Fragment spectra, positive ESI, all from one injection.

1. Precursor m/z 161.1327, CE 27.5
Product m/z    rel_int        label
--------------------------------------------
55.055         60             C4H7+
69.071         18
79.055         27
81.071         16
91.055         77             C7H7+
93.071         16
103.055        20
105.070        211            C8H9+
107.086        10
115.055        28
117.070        28
118.042        15
119.086        999            C9H11+
121.102        19
131.086        17
133.065        48
133.101        146            C10H13+
161.133        192            C12H17+ (precursor)
Annotation: Ion formula C12H17+; adduct and structure open. Estimated probability 1.00.

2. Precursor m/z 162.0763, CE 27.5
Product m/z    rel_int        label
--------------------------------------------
55.055         19
56.050         25
56.966         110
57.034         20
61.029         29
70.066         19
70.981         18
74.061         33
81.034         15
82.066         54             C5H8N+
84.045         120            C4H6NO+
85.029         23
89.039         37
90.016         20
98.061         125            C5H8NO+
98.976         62
99.021         17
100.076        954            C5H10NO+
102.056        22
102.969        28
103.039        19
104.013        20
113.018        22
116.071        60             C5H10NO2+
116.986        15
117.034        25
119.018        25
120.020        18
120.065        35
128.978        14
130.050        21
135.044        42
144.066        95             C6H10NO3+
145.029        23
145.074        21
162.076        999            C6H12NO4+ (precursor)
Annotation: Ion formula C6H12NO4+; adduct and structure open. Estimated probability 1.00.

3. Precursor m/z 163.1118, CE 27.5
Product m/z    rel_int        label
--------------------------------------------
53.040         64             C4H5+
55.019         11
55.055         56             C4H7+
57.071         13
69.034         21
69.071         15
77.039         17
79.055         73             C6H7+
81.071         51             C6H9+
89.039         11
91.055         60             C7H7+
92.026         22
93.070         66             C7H9+
95.050         74             C6H7O+
95.086         19
103.055        18
105.034        33
105.045        34
105.070        35
107.050        45             C7H7O+
107.086        109            C8H11+
109.066        13
117.070        23
119.086        15
121.065        999            C8H9O+
121.101        31
130.065        20
130.078        14
131.049        15
132.081        23
133.029        194
135.044        212
135.081        60             C9H11O+
135.117        26
145.101        72             C11H13+
163.112        179            C11H15O+ (precursor)
Annotation: Ion formula C11H15O+; adduct and structure open. Estimated probability 1.00.

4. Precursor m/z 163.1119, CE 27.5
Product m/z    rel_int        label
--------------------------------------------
53.040         20             C4H5+
55.019         14             C3H3O+
55.055         28             C4H7+
57.071         22             C4H9+
67.055         22             C5H7+
69.034         18             C4H5O+
69.071         35             C5H9+
79.055         93             C6H7+
81.071         87             C6H9+
89.060         18
91.055         61             C7H7+
93.071         124            C7H9+
95.050         29             C6H7O+
95.086         35             C7H11+
103.055        114            C8H7+
105.070        65             C8H9+
107.050        84             C7H7O+
107.086        124            C8H11+
109.065        19             C7H9O+
117.070        62             C9H9+
119.086        56             C9H11+
121.029        15
121.065        28             C8H9O+
121.102        102            C9H13+
130.078        21             C10H10+•
131.049        150
133.029        21
133.065        20             C9H9O+
135.044        40
135.081        34             C9H11O+
135.117        45             C10H15+
145.028        14
145.101        167            C11H13+
147.080        20             C10H11O+
148.088        87             C10H12O+•
163.112        999            C11H15O+ (precursor)
Annotation: Ion formula C11H15O+; adduct and structure open. Estimated probability 1.00.

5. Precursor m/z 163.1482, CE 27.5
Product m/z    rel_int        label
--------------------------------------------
53.040         112            C4H5+
55.055         101            C4H7+
57.071         23
67.055         101            C5H7+
69.034         26
69.071         168            C5H9+
77.039         23
79.055         354            C6H7+
81.071         447            C6H9+
83.086         90             C6H11+
85.029         25
91.055         112            C7H7+
92.026         33
93.071         440            C7H9+
95.050         104
95.086         300            C7H11+
103.055        26
105.034        52
105.045        40
105.070        94             C8H9+
107.050        55
107.086        999            C8H11+
109.101        22
117.070        29
119.061        19
119.086        29
121.065        45
121.101        331            C9H13+
130.065        29
132.081        50
133.029        278
135.044        327
135.081        19
135.117        149            C10H15+
145.101        55
163.148        822            C12H19+ (precursor)
Annotation: Ion formula C12H19+; adduct and structure open. Estimated probability 1.00.

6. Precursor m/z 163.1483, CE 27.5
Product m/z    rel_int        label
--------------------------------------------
53.039         77             C4H5+
54.035         78
55.055         91             C4H7+
57.071         29
67.055         62             C5H7+
69.071         274            C5H9+
77.039         15
79.055         264            C6H7+
81.046         60
81.071         325            C6H9+
82.053         46
83.086         67             C6H11+
91.055         132            C7H7+
92.026         18
93.071         394            C7H9+
95.050         85
95.086         272            C7H11+
105.034        32
105.045        22
105.071        81             C8H9+
106.066        20
107.049        22
107.086        999            C8H11+
109.065        26
109.101        23
119.086        18
121.102        342            C9H13+
122.072        51
123.079        33
130.066        35
132.081        45
133.029        157
135.044        175
135.117        129            C10H15+
145.101        17
163.148        619            C12H19+ (precursor)
Annotation: Ion formula C12H19+; adduct and structure open. Estimated probability 1.00.

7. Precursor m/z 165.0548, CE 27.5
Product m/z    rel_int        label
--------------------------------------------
65.040         10             C5H5+
91.055         179            C7H7+
95.050         15             C6H7O+
119.049        425            C8H7O+
123.044        21             C7H7O2+
142.035        11
147.044        999            C9H7O2+
148.048        12
165.055        17             C9H9O3+ (precursor)
Annotation: [M+H]+ of p-coumaric acid (C9H8O3); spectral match. O=C(O)C=Cc1ccc(O)cc1 Ambiguous: 3-hydroxycinnamic acid (O=C(O)C=Cc1cccc(O)c1) fits too. Belongs to Phenylpropanoids and polyketides / Cinnamic acids and derivatives.

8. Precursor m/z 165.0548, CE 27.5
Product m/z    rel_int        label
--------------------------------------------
65.039         11             C5H5+
91.055         182            C7H7+
95.050         16             C6H7O+
101.009        43
119.020        51
119.050        400            C8H7O+
123.044        21             C7H7O2+
142.035        57
147.044        999            C9H7O2+
148.047        11
165.056        20             C9H9O3+ (precursor)
Annotation: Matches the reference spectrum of p-coumaric acid. Formula C9H8O3, ion [M+H]+, structure O=C(O)C=Cc1ccc(O)cc1. Ambiguous: 3-hydroxycinnamic acid (O=C(O)C=Cc1cccc(O)c1) fits too. Class: Phenylpropanoids and polyketides > Cinnamic acids and derivatives.

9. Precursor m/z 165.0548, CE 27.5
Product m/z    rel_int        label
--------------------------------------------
65.039         10             C5H5+
91.055         194            C7H7+
105.071        13
119.020        14
119.049        433            C8H7O+
119.086        13
123.045        17             C7H7O2+
142.035        16
147.044        999            C9H7O2+
148.047        14
165.055        17             C9H9O3+ (precursor)
Annotation: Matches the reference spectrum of p-coumaric acid. Formula C9H8O3, ion [M+H]+, structure O=C(O)C=Cc1ccc(O)cc1. Ambiguous: 3-hydroxycinnamic acid (O=C(O)C=Cc1cccc(O)c1) fits too.

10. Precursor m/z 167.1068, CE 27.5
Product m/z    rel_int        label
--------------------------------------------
53.039         44             C4H5+
55.055         95             C4H7+
57.034         140            C3H5O+
59.050         26
65.039         26
67.055         45             C5H7+
69.071         279            C5H9+
69.984         47
75.045         28
79.055         253            C6H7+
81.071         160            C6H9+
83.050         52             C5H7O+
83.086         30
91.055         197            C7H7+
93.071         999            C7H9+
95.050         40             C6H7O+
95.086         121            C7H11+
97.065         64             C6H9O+
105.070        163            C8H9+
107.049        38
107.086        139            C8H11+
109.065        83             C7H9O+
111.081        94             C7H11O+
111.117        47             C8H15+
119.086        43             C9H11+
121.065        569            C8H9O+
121.102        959            C9H13+
123.081        49             C8H11O+
125.060        35
125.096        28
131.085        35
135.080        44             C9H11O+
139.112        48             C9H15O+
149.060        45
149.096        211            C10H13O+
167.107        412            C10H15O2+ (precursor)
Annotation: Likely formula C10H14O2 ([M+H]+, ion C10H15O2+). Estimated probability 0.95.
Candidates for C10H14O2 [M+H]+, with the chance of each: Nepetalactone, CC1=COC(=O)C2C(C)CCC12: 0.08; 3-propan-2-ylidene-5-prop-1-en-2-yloxolan-2-one, C=C(C)C1CC(=C(C)C)C(=O)O1: 0.08; Mintlactone, CC1=C2CCC(C)CC2OC1=O: 0.04; 2,4-dimethyl-3-(2-methylprop-1-enyl)-2H-furan-5-one, CC(C)=CC1=C(C)C(=O)OC1C: 0.04; other: 0.76

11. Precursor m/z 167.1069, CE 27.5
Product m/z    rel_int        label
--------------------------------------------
53.039         14
55.055         24
59.050         55             C3H7O+
67.055         45             C5H7+
69.071         16
72.082         18
73.029         27
78.047         24
79.055         189            C6H7+
81.071         304            C6H9+
83.050         15
91.055         65             C7H7+
93.070         354            C7H9+
95.050         21
95.086         200            C7H11+
97.065         52             C6H9O+
105.070        110            C8H9+
106.042        15
107.050        24
107.086        140            C8H11+
109.066        26
111.045        16
111.081        44             C7H11O+
119.086        19
121.017        14
121.065        28
121.102        999            C9H13+
123.044        48             C7H7O2+
123.081        22
123.117        148            C9H15+
125.060        72             C7H9O2+
133.076        15
139.112        141            C9H15O+
149.024        17
149.096        105            C10H13O+
167.107        154            C10H15O2+ (precursor)
Annotation: Likely formula C10H14O2 ([M+H]+, ion C10H15O2+). Estimated probability 0.95.
Candidates for C10H14O2 [M+H]+, with the chance of each: Nepetalactone, CC1=COC(=O)C2C(C)CCC12: 0.08; 3-propan-2-ylidene-5-prop-1-en-2-yloxolan-2-one, C=C(C)C1CC(=C(C)C)C(=O)O1: 0.08; Mintlactone, CC1=C2CCC(C)CC2OC1=O: 0.04; 2,4-dimethyl-3-(2-methylprop-1-enyl)-2H-furan-5-one, CC(C)=CC1=C(C)C(=O)OC1C: 0.04; other: 0.76

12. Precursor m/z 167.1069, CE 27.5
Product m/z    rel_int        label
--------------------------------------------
55.019         20
55.055         42             C4H7+
57.034         22
57.071         20
59.050         24
67.055         74             C5H7+
69.071         38
71.050         51             C4H7O+
73.029         22
75.045         23
79.055         219            C6H7+
81.071         293            C6H9+
83.050         32
91.055         94             C7H7+
93.071         625            C7H9+
95.050         24
95.086         225            C7H11+
97.065         60             C6H9O+
105.070        109            C8H9+
107.050        37
107.086        171            C8H11+
109.065        40             C7H9O+
109.102        26
111.081        64             C7H11O+
119.086        21
121.065        38
121.102        999            C9H13+
123.044        21
123.081        30
123.117        126            C9H15+
125.060        102            C7H9O2+
131.086        33
139.112        123            C9H15O+
149.096        123            C10H13O+
149.133        34
167.107        167            C10H15O2+ (precursor)
Annotation: Likely formula C10H14O2 ([M+H]+, ion C10H15O2+). Estimated probability 0.95.
Candidates for C10H14O2 [M+H]+, with the chance of each: Nepetalactone, CC1=COC(=O)C2C(C)CCC12: 0.08; 3-propan-2-ylidene-5-prop-1-en-2-yloxolan-2-one, C=C(C)C1CC(=C(C)C)C(=O)O1: 0.08; Mintlactone, CC1=C2CCC(C)CC2OC1=O: 0.04; 2,4-dimethyl-3-(2-methylprop-1-enyl)-2H-furan-5-one, CC(C)=CC1=C(C)C(=O)OC1C: 0.04; other: 0.76

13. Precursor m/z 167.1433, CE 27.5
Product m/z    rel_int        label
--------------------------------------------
55.055         176            C4H7+
57.034         30
57.071         56             C4H9+
59.050         45             C3H7O+
67.055         276            C5H7+
69.071         224            C5H9+
71.050         404            C4H7O+
73.066         191            C4H9O+
79.055         277            C6H7+
81.071         431            C6H9+
83.050         79             C5H7O+
83.086         100            C6H11+
85.065         49             C5H9O+
91.055         103            C7H7+
93.071         505            C7H9+
95.049         41             C6H7O+
95.086         999            C7H11+
97.065         62             C6H9O+
105.070        64             C8H9+
107.086        623            C8H11+
109.065        41             C7H9O+
109.102        275            C8H13+
111.081        76             C7H11O+
121.017        43
121.065        31
121.102        351            C9H13+
123.044        58
123.081        36
123.117        95             C9H15+
124.052        29
125.096        42             C8H13O+
144.033        31
149.024        35
149.096        53
149.133        351            C11H17+
167.143        188            C11H19O+ (precursor)
Annotation: Ion formula C11H19O+; adduct and structure open. Estimated probability 1.00.

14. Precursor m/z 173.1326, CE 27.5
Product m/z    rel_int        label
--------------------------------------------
55.055         60             C4H7+
59.050         14
67.055         30             C5H7+
69.071         14
79.055         27
81.034         14
81.071         64             C6H9+
83.050         56
90.904         22
91.055         105            C7H7+
93.071         42             C7H9+
101.060        41
105.070        125            C8H9+
111.044        75
115.054        30             C9H7+
116.062        25
117.070        143            C9H9+
119.086        107            C9H11+
128.062        16
129.055        23
129.070        96             C10H9+
130.078        57
131.086        713            C10H11+
131.930        15
133.102        15
143.086        125            C11H11+
144.094        77             C11H12+•
145.065        23
145.101        380            C11H13+
149.941        33
155.070        46
155.085        23
158.073        57
158.109        202            C12H14+•
171.117        17
173.133        999            C13H17+ (precursor)
Annotation: Ion formula C13H17+; adduct and structure open. Estimated probability 1.00.

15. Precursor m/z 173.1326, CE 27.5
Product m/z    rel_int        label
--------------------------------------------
55.055         39             C4H7+
67.055         30             C5H7+
79.055         36             C6H7+
81.071         76             C6H9+
83.050         32
90.904         29
91.055         119            C7H7+
93.070         49             C7H9+
98.985         12
100.112        17
101.060        28
103.055        15
105.070        158            C8H9+
111.044        47
115.055        27             C9H7+
116.062        22
117.070        150            C9H9+
119.086        113            C9H11+
128.062        18
128.143        14
129.070        93             C10H9+
130.078        62             C10H10+•
131.086        603            C10H11+
131.930        16
133.101        19
143.086        137            C11H11+
144.093        71             C11H12+•
145.065        17
145.101        400            C11H13+
149.941        42
155.071        28
155.084        23
158.073        77
158.109        181            C12H14+•
171.117        18
173.133        999            C13H17+ (precursor)
Annotation: Ion formula C13H17+; adduct and structure open. Estimated probability 1.00.

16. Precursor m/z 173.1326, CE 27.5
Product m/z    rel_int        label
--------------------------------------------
55.055         160            C4H7+
59.050         30
67.055         59             C5H7+
69.034         32
69.071         35             C5H9+
72.938         74
79.055         26             C6H7+
81.071         130            C6H9+
83.050         191
90.904         38
90.948         55
91.055         94             C7H7+
95.086         63             C7H11+
97.029         38
97.065         71
99.045         28
101.060        136
105.070        82             C8H9+
111.045        260
111.117        29
113.060        32
117.070        79             C9H9+
119.086        104            C9H11+
129.055        71
129.070        80             C10H9+
130.078        28
131.086        599            C10H11+
132.958        36
133.101        30             C10H13+
143.086        174            C11H11+
144.093        54
145.101        240            C11H13+
149.941        42
155.071        176
158.109        295            C12H14+•
173.133        999            C13H17+ (precursor)
Annotation: Ion formula C13H17+; adduct and structure open. Estimated probability 1.00.
Candidates, with the chance of each: 1,1,6-Trimethyl-1,2-dihydronaphthalene, Cc1ccc2c(c1)C=CCC2(C)C as [M+H]+: 0.19; 4,6,7-trimethyl-1,2,3,4-tetrahydronaphthalen-1-ol, Cc1cc2c(cc1C)C(O)CCC2C as [M+H-H2O]+: 0.09; 2,2,4,7-tetramethyl-1,3-dihydroinden-1-ol, Cc1ccc(C)c2c1CC(C)(C)C2O as [M+H-H2O]+: 0.05; other: 0.67

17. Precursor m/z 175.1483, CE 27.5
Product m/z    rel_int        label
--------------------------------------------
53.039         16
55.055         67             C4H7+
57.071         10
67.055         57             C5H7+
69.034         10
69.071         82             C5H9+
79.055         113            C6H7+
81.071         324            C6H9+
83.086         16
91.055         242            C7H7+
93.070         165            C7H9+
95.050         10
95.086         249            C7H11+
97.029         18
98.985         87
105.070        629            C8H9+
107.086        229            C8H11+
109.101        19
117.070        51             C9H9+
119.086        837            C9H11+
121.065        12
121.102        25
129.070        16
131.086        84             C10H11+
133.101        571            C10H13+
142.078        28
145.101        52             C11H13+
146.109        34
147.080        18
147.117        235            C11H15+
151.939        20
157.101        47
160.088        15
160.125        15
173.133        11
175.148        999            C13H19+ (precursor)
Annotation: Ion formula C13H19+; adduct and structure open. Estimated probability 1.00.
Candidates for C13H20O [M+H-H2O]+, with the chance of each: 2,5,5-trimethyl-1,3,6,7-tetrahydronaphthalen-2-ol, CC1(O)CC=C2C(=CCCC2(C)C)C1: 0.12; CC1=CC2=CC(O)CC(C)(C)C2CC1 (in silico): 0.03; other: 0.85

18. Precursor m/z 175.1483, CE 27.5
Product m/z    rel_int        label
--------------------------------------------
55.055         48             C4H7+
57.071         10
67.055         17
69.071         180            C5H9+
79.055         19
81.071         55             C6H9+
83.086         35             C6H11+
91.055         75             C7H7+
93.070         20
95.086         43             C7H11+
97.029         17
98.985         52
105.070        220            C8H9+
107.086        33             C8H11+
115.054        14
117.070        25
119.086        733            C9H11+
121.102        24
129.070        16
131.086        34             C10H11+
132.094        10
133.101        563            C10H13+
135.117        9
145.102        48             C11H13+
147.081        10
147.117        85             C11H15+
157.101        9
160.052        12
160.125        31
173.132        22
175.148        999            C13H19+ (precursor)
Annotation: Ion formula C13H19+; adduct and structure open. Estimated probability 1.00.
Candidates for C13H20O [M+H-H2O]+, with the chance of each: 2,5,5-trimethyl-1,3,6,7-tetrahydronaphthalen-2-ol, CC1(O)CC=C2C(=CCCC2(C)C)C1: 0.12; CC1=CC2=CC(O)CC(C)(C)C2CC1 (in silico): 0.03; other: 0.85

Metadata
Species named by the depositors: Biancaea decapetala
Acquired on: Q Exactive
Data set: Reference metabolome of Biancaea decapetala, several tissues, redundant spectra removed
